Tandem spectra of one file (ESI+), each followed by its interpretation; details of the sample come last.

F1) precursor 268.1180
Large (> 10 %): m/z 176.1071 [C11H14NO+], 204.1019 [C12H14NO2+], 208.1323, 222.1118 [C12H16NO3+], 224.1186, 232.0973 [C13H14NO3+], 250.1074 [C13H16NO4+], 250.1452, 268.1190 [C13H18NO5+ precursor]
Small (≤ 10 %): m/z 84.0810, 111.0442 [C6H7O2+], 136.0760, 141.0548, 150.0916, 152.0712, 162.0912 [C10H12NO+], 164.0711, 176.0709, 194.0812, 194.1172, 204.0658, 204.1385, 206.0809, 206.1178 [C12H16NO2+], 222.0766, 222.1481, 250.0691, 250.1803
-> Ion C13H18NO5+, likely [M+H]+ of C13H17NO5; structure open. Confidence 0.91. RT 1.9 min.

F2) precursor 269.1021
Large (> 10 %): m/z 137.0598 [C8H9O2+], 149.0962 [C10H13O+], 177.0911 [C11H13O2+], 195.1014 [C11H15O3+], 205.0862 [C12H13O3+], 223.0966 [C12H15O4+], 269.1019 [C13H17O6+ precursor]
Small (≤ 10 %): m/z 83.0493 [C5H7O+], 105.0700 [C8H9+], 107.0857 [C8H11+], 109.0649 [C7H9O+], 111.0442 [C6H7O2+], 121.0648 [C8H9O+], 131.0858 [C10H11+], 133.1012, 135.0806 [C9H11O+], 153.0911 [C9H13O2+], 159.0807 [C11H11O+], 161.0960 [C11H13O+], 163.0756 [C10H11O2+], 191.0701 [C11H11O3+], 191.1063 [C12H15O2+], 205.1209, 206.1178, 233.0807 [C13H13O4+], 233.1164, 251.0917 [C13H15O5+], 252.1221
-> Ion C13H17O6+, likely [M+H]+ of C13H16O6; structure open. Confidence 0.88. RT 3.7 min.

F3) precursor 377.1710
Large (> 10 %): m/z 314.1264 [C17H18N2O4+•], 317.1499 [C17H21N2O4+], 345.1450 [C18H21N2O5+], 377.1715 [C19H25N2O6+ precursor]
Small (≤ 10 %): m/z 95.0491, 105.0704, 109.0650, 121.0652, 147.0807, 157.1009, 163.0753, 173.0956, 183.1168, 211.0869, 231.1012, 243.1116, 253.0962, 253.1227, 271.1054, 281.0918, 285.1212, 313.1147, 313.1463, 331.1176, 331.1543, 341.1403, 359.1128, 359.1573
-> Ion C19H25N2O6+, likely [M+H]+ of C19H24N2O6; structure open. Confidence 0.95. RT 4.1 min.

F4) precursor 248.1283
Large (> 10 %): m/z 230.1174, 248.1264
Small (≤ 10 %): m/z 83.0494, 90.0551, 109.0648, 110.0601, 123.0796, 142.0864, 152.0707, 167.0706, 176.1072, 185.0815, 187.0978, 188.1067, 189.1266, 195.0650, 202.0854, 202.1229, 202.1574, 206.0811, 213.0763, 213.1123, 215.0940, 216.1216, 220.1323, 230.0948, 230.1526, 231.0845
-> No confident match or formula. RT 3.5 min.

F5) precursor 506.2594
Large (> 10 %): m/z 79.0544 [C6H7+], 95.0492 [C6H7O+], 96.0808 [C6H10N+], 97.0649 [C6H9O+], 111.0441 [C6H7O2+], 114.0914 [C6H12NO+], 137.0598 [C8H9O2+], 184.0969 [C9H14NO3+], 187.0602 [C8H11O5+], 191.1065 [C12H15O2+], 232.0816 [C9H14NO6+], 233.1172 [C14H17O3+], 275.1281 [C16H19O4+], 293.1389, 300.1443 [C14H22NO6+], 311.1493 [C16H23O6+], 328.1394 [C15H22NO7+], 339.1438, 357.1549 [C17H25O8+], 452.2290 [C23H34NO8+], 470.2393 [C23H36NO9+], 488.2497 [C23H38NO10+]
Small (≤ 10 %): m/z 85.0286 [C4H5O2+], 125.0597 [C7H9O2+], 141.0911 [C8H13O2+], 209.1170 [C12H17O3+], 219.1015 [C13H15O3+], 251.1281 [C14H19O4+]
-> Ion C23H40NO11+, likely [M+H]+ of C23H39NO11; structure open. Confidence 0.99. RT 4.1 min.

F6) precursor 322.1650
Large (> 10 %): m/z 322.1652 [C17H24NO5+ precursor]
Small (≤ 10 %): m/z 96.0809 [C6H10N+], 110.0598 [C6H8NO+], 120.0807 [C8H10N+], 124.0761 [C7H10NO+], 138.1277 [C9H16N+], 202.1221 [C13H16NO+], 216.1010, 230.1541 [C15H20NO+], 232.1329 [C14H18NO2+], 240.1379 [C16H18NO+], 244.0949, 258.1142, 258.1494 [C16H20NO2+], 260.1282 [C15H18NO3+], 262.1078 [C14H16NO4+], 276.1237 [C15H18NO4+], 276.1597 [C16H22NO3+], 278.1783, 286.1100, 286.1445 [C17H20NO3+], 290.1027, 304.0821, 304.1199, 304.1551 [C17H22NO4+], 304.1919, 305.1501
-> Ion C17H24NO5+, likely [M+H]+ of C17H23NO5; structure open. Confidence 0.94. RT 3.3 min.

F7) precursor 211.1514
Large (> 10 %): m/z 95.0855 [C7H11+], 101.0420 [C5H9S+], 211.1514 [C13H23S+ precursor]
Small (≤ 10 %): m/z 79.0544 [C6H7+], 81.0700 [C6H9+], 83.0856 [C6H11+], 87.0264 [C4H7S+], 91.0542 [C7H7+], 93.0699 [C7H9+], 95.0492, 97.1012 [C7H13+], 99.0263 [C5H7S+], 107.0855 [C8H11+], 109.1012 [C8H13+], 111.1168 [C8H15+], 113.0419 [C6H9S+], 115.0576 [C6H11S+], 121.1011, 123.1167 [C9H15+], 127.0575 [C7H11S+], 129.0732 [C7H13S+], 135.1167 [C10H15+], 137.1325 [C10H17+], 141.0732 [C8H13S+], 149.1325 [C11H17+], 155.0888 [C9H15S+], 165.0911, 177.1637 [C13H21+]
-> The ion is C13H23S+. Confidence 0.99. RT 3.5 min.

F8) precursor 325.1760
Large (> 10 %): m/z 179.1180 [C10H15N2O+], 263.1756 [C15H23N2O2+], 289.1544 [C16H21N2O3+], 307.1270, 307.1655 [C16H23N2O4+], 325.1766 [C16H25N2O5+ precursor]
Small (≤ 10 %): m/z 124.0758 [C7H10NO+], 138.0914 [C8H12NO+], 145.1013, 147.0809 [C10H11O+], 159.0805 [C11H11O+], 173.0960 [C12H13O+], 175.0755 [C11H11O2+], 187.0755, 189.0905 [C12H13O2+], 201.0909 [C13H13O2+], 215.1183 [C13H15N2O+], 219.1025 [C13H15O3+], 233.1152, 243.1014 [C15H15O3+], 251.1404, 261.1143, 262.1071 [C14H16NO4+], 279.1308, 289.1100, 290.1026, 293.1136, 308.1126
-> The ion is C16H25N2O5+. Confidence 0.91. RT 3.6 min.

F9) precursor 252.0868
Large (> 10 %): m/z 234.0763 [C12H12NO4+], 252.0869 [C12H14NO5+ precursor]
Small (≤ 10 %): m/z 84.0810, 105.0700, 110.0598, 119.0858, 122.0600, 123.0802, 124.0758, 125.0598, 164.1067, 164.1433, 166.1592, 170.1176, 178.0868, 178.1220, 192.1012, 205.0368, 206.0449 [C10H8NO4+], 206.0829, 206.1173, 210.1490, 216.0663, 220.0976, 234.1106, 234.1476, 234.1826, 235.0972
-> The ion is C12H14NO5+. Confidence 1.00. RT 4.4 min.

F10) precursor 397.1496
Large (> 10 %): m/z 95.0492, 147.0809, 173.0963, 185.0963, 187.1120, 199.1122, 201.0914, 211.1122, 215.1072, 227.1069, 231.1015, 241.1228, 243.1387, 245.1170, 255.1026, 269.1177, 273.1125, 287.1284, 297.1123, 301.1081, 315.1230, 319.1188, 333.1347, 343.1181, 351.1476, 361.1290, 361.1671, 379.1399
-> No annotation. RT 4.1 min.

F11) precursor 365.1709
Large (> 10 %): m/z 315.1340 [C17H19N2O4+], 347.1600 [C18H23N2O5+], 365.1711 [C18H25N2O6+ precursor]
Small (≤ 10 %): m/z 157.1012 [C12H13+], 161.0963 [C11H13O+], 171.1169 [C13H15+], 189.0904 [C12H13O2+], 199.1118 [C14H15O+], 229.0964 [C13H13N2O2+], 229.1225 [C15H17O2+], 241.1226 [C16H17O2+], 255.1110, 259.0959 [C15H15O4+], 260.1156 [C14H16N2O3+•], 261.1244 [C14H17N2O3+], 273.1212 [C12H19NO6+•], 283.1064 [C13H17NO6+•], 283.1344, 287.1374 [C13H21NO6+•], 301.1088, 301.1452, 305.1464, 319.1195, 319.1602, 329.1028, 329.1398, 333.1447 [C17H21N2O5+], 347.1173
-> Ion C18H25N2O6+, likely [M+H]+ of C18H24N2O6; structure open. Confidence 0.85. RT 4.1 min.

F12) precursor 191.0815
Large (> 10 %): m/z 147.0554 [C8H7N2O+], 173.0712 [C10H9N2O+], 191.0819 [C10H11N2O2+ precursor]
Small (≤ 10 %): m/z 79.0544, 81.0700, 87.0442, 91.0542, 93.0699, 95.0491, 105.0699, 107.0857, 113.0597, 117.0700 [C9H9+], 119.0856, 121.0648, 121.1011, 130.0651, 131.0707, 131.0855, 133.0650, 135.0808, 145.0651, 145.1013, 149.0608, 149.0963, 163.0754, 163.1118, 173.0960
-> Ion C10H11N2O2+, likely [M+H]+ of C10H10N2O2; structure open. Confidence 0.90. RT 3.7 min.
Candidates for C10H10N2O2 [M+H]+, with the chance of each: 10% 3-(2-Hydroxyethyl)quinazolin-4(3H)-one, O=c1c2ccccc2ncn1CCO; 5% 2-[(1S)-1-hydroxyethyl]-1H-quinazolin-4-one, CC(O)c1nc(O)c2ccccc2n1; 85% other

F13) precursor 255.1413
Large (> 10 %): m/z 141.0369 [C7H9OS+], 195.1204 [C12H19S+], 255.1418 [C14H23O2S+ precursor]
Small (≤ 10 %): m/z 79.0544 [C6H7+], 81.0701 [C6H9+], 87.0265 [C4H7S+], 91.0542 [C7H7+], 93.0700 [C7H9+], 95.0855 [C7H11+], 97.0107 [C5H5S+], 99.0262 [C5H7S+], 101.0420 [C5H9S+], 105.0698 [C8H9+], 107.0855 [C8H11+], 113.0420 [C6H9S+], 119.0856 [C9H11+], 133.1011, 135.0805 [C9H11O+], 149.0600 [C9H9O2+], 159.0475 [C7H11O2S+], 161.1326 [C12H17+], 163.0753 [C10H11O2+], 191.0700, 191.1062 [C12H15O2+], 209.0803, 219.1005, 237.0728, 237.1282
-> The ion is C14H23O2S+. Confidence 0.99. RT 3.1 min.

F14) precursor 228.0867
Large (> 10 %): m/z 121.0648 [C8H9O+], 138.0914 [C8H12NO+], 139.0754 [C8H11O2+], 210.0761 [C10H12NO4+], 228.0863 [C10H14NO5+ precursor]
Small (≤ 10 %): m/z 93.0699 [C7H9+], 95.0491 [C6H7O+], 95.0856 [C7H11+], 108.0810 [C7H10N+], 124.0758 [C7H10NO+], 136.0756 [C8H10NO+], 138.0548 [C7H8NO2+], 149.0598 [C9H9O2+], 150.0909 [C9H12NO+], 154.0854 [C8H12NO2+], 164.0692, 165.0915, 166.0863 [C9H12NO2+], 167.0704 [C9H11O3+], 168.0663 [C8H10NO3+], 168.1017, 182.0797, 182.1167, 184.0968 [C9H14NO3+], 193.0861, 210.1101, 210.1475, 211.0962
-> Ion C10H14NO5+, likely [M+H]+ of C10H13NO5; structure open. Confidence 0.85. RT 3.2 min.

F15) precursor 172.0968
Large (> 10 %): m/z 85.0649 [C5H9O+], 96.0444 [C5H6NO+], 112.0758 [C6H10NO+], 113.0597 [C6H9O2+], 148.9771, 154.0863 [C8H12NO2+], 172.0970 [C8H14NO3+ precursor]
Small (≤ 10 %): m/z 83.0493, 84.0809, 89.9401, 94.0652, 95.0492 [C6H7O+], 98.0602 [C5H8NO+], 107.9505, 109.0646, 110.0601 [C6H8NO+], 125.9610, 126.0552, 126.0914, 126.1283, 128.0706, 130.0863 [C6H12NO2+], 130.9664, 131.0704 [C6H11O3+], 154.1228
-> The ion is C8H14NO3+. Confidence 0.99. RT 2.2 min.

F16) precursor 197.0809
Large (> 10 %): m/z 109.0649 [C7H9O+], 111.0441 [C6H7O2+], 127.0754 [C7H11O2+], 137.0599 [C8H9O2+], 151.0755 [C9H11O2+], 155.0704 [C8H11O3+], 197.0807 [C10H13O4+ precursor]
Small (≤ 10 %): m/z 81.0701 [C6H9+], 83.0493, 85.0649, 93.0700, 95.0492 [C6H7O+], 95.0855, 97.0285 [C5H5O2+], 105.0701 [C8H9+], 107.0857, 121.0649, 123.0805 [C8H11O+], 133.0648, 133.1013, 135.0805, 137.0960, 138.0913, 139.0392 [C7H7O3+], 161.0600, 161.0962, 179.0698 [C10H11O3+], 179.1049
-> The ion is C10H13O4+. Confidence 1.00. RT 2.9 min.

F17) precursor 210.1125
Large (> 10 %): m/z 164.1071 [C10H14NO+], 192.1020 [C11H14NO2+], 210.1125 [C11H16NO3+ precursor]
Small (≤ 10 %): m/z 109.0523, 110.0965, 122.0600, 123.0677, 136.0753, 150.0912, 152.0707, 164.0696, 164.1435, 166.0861, 178.0866
-> Ion C11H16NO3+, likely [M+H]+ of C11H15NO3; structure open. Confidence 0.97. RT 2.9 min.

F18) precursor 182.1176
Large (> 10 %): m/z 164.1071 [C10H14NO+], 182.1175 [C10H16NO2+ precursor]
Small (≤ 10 %): m/z 85.0649, 136.0756, 140.0706, 149.0835, 154.0862, 164.0705
-> The ion is C10H16NO2+. Confidence 1.00. RT 3.1 min.

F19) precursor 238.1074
Large (> 10 %): m/z 220.0965 [C12H14NO3+], 238.1072 [C12H16NO4+ precursor]
Small (≤ 10 %): m/z 93.0699 [C7H9+], 98.0597 [C5H8NO+], 105.0698 [C8H9+], 109.0646 [C7H9O+], 124.0758 [C7H10NO+], 130.0652 [C9H8N+], 136.1122 [C9H14N+], 150.0910 [C9H12NO+], 156.0447 [C10H6NO+], 164.0692, 164.1065 [C10H14NO+], 165.1109, 174.0548 [C10H8NO2+], 174.0912 [C11H12NO+], 178.0856 [C10H12NO2+], 192.1014 [C11H14NO2+], 192.1374, 193.1061, 196.0960 [C10H14NO3+], 202.0857 [C12H12NO2+], 206.0812 [C11H12NO3+], 210.1131 [C11H16NO3+], 210.1488, 220.0631, 220.1320, 220.1672
-> The ion is C12H16NO4+. Confidence 0.98. RT 3.7 min.

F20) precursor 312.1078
Large (> 10 %): m/z 98.0600 [C5H8NO+], 138.0662, 174.0905 [C11H12NO+], 177.0901, 179.1186, 180.1212, 202.0861 [C12H12NO2+], 204.1017 [C12H14NO2+], 206.0800, 220.0961 [C12H14NO3+], 230.0813 [C13H12NO3+], 232.0971 [C13H14NO3+], 234.0767 [C12H12NO4+], 248.0917 [C13H14NO4+], 248.1276, 250.1069 [C13H16NO4+], 250.1624, 252.0865 [C12H14NO5+], 266.1028 [C13H16NO5+], 266.1382, 276.0870 [C14H14NO5+], 276.1230, 294.0977 [C14H16NO6+], 294.1348, 294.1706, 294.2072, 295.1307, 312.1079 [C14H18NO7+ precursor]
-> Ion C14H18NO7+, likely [M+H]+ of C14H17NO7; structure open. Confidence 0.83. RT 2.8 min.

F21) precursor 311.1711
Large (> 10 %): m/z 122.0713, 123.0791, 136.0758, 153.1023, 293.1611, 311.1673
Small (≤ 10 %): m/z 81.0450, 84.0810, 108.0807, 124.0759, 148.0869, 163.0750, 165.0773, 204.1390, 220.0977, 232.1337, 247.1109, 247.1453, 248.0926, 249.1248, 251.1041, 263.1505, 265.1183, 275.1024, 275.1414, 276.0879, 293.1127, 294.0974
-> Unassigned. RT 2.0 min.

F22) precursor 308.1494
Large (> 10 %): m/z 122.0601 [C7H8NO+], 230.1178 [C14H16NO2+], 276.1234 [C15H18NO4+], 290.1040, 290.1393 [C16H20NO4+], 291.1346, 308.1499 [C16H22NO5+ precursor]
Small (≤ 10 %): m/z 94.0652 [C6H8N+], 124.0758 [C7H10NO+], 145.1016, 188.1055, 202.0850, 202.1217, 216.1008, 230.0831, 244.0972 [C14H14NO3+], 244.1685, 245.1324, 248.0928 [C13H14NO4+], 248.1279 [C14H18NO3+], 258.1118 [C15H16NO3+], 261.0998, 262.1094, 262.1451 [C15H20NO3+], 272.0956, 272.1299, 290.1757, 290.2108
-> Ion C16H22NO5+, likely [M+H]+ of C16H21NO5; structure open. Confidence 0.90. RT 4.5 min.

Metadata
Source given for the study: environmental samples
MS platform: Q Exactive
Preparation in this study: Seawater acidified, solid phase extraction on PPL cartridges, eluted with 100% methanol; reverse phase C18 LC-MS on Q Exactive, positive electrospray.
Extract: solid phase extraction (PPL), methanol
Method: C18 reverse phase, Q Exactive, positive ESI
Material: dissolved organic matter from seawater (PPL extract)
Title: Lab ETNP 2017 and 2018
